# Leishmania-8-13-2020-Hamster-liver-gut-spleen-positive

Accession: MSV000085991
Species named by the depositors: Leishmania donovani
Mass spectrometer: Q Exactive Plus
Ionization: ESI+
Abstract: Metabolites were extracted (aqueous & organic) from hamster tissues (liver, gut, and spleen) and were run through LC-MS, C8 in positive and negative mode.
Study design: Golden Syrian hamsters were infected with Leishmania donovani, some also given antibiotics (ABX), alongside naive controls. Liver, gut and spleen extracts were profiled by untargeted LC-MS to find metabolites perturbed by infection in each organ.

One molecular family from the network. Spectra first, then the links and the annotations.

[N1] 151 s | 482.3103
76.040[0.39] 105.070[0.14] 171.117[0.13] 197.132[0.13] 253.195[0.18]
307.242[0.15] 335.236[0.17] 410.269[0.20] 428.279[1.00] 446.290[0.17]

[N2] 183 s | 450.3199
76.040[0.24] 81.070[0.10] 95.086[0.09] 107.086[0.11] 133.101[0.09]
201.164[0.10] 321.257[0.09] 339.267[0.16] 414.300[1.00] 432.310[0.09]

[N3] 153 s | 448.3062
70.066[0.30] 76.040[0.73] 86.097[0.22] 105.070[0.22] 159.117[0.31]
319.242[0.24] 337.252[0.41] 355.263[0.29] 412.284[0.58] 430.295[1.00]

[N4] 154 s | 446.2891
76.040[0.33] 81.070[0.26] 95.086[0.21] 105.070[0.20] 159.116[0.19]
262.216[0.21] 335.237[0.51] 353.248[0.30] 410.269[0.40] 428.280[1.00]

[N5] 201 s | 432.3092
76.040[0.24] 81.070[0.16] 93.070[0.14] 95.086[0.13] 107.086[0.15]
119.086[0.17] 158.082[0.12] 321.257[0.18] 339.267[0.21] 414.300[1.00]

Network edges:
N5 to N2: +18.011, +H2O
N5 to N4: +13.980, +O -H2
N4 to N3: +2.017, +H2
N4 to N1: +36.021, +H4O2

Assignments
N2: Putatively Glycoursodeoxycholic acid (C26H43NO5, [M+H]+): CC(CCC(O)=NCC(=O)O)C1CCC2C3C(O)CC4CC(O)CCC4(C)C3CCC12C
N5: Neutral formula C26H43NO5 ([M+H-H2O]+); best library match Glycoursodeoxycholic acid, SMILES CC(CCC(O)=NCC(=O)O)C1CCC2C3C(O)CC4CC(O)CCC4(C)C3CCC12C. Belongs to Steroids and steroid derivatives.
N4: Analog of glycodeoxycholic acid (CC(CCC(=O)NCC(=O)O)C1CCC2C3CCC4CC(O)CCC4(C)C3CC(O)C12C); mass difference -4.0313, -H4. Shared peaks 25, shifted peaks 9. Formula C26H39NO5, [M+H]+. Treat the relationship as a lead only.
N3: The ion is C26H42NO5+.
N1: Level 3: related to the [M+H]+ ion of glycocholic acid, CC(CCC(=O)NCC(=O)O)C1CCC2C3C(O)CC4CC(O)CCC4(C)C3CC(O)C12C, with +O (+15.9949 Da). 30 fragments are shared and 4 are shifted. That gives C26H43NO7 ([M+H]+). The link is tentative.
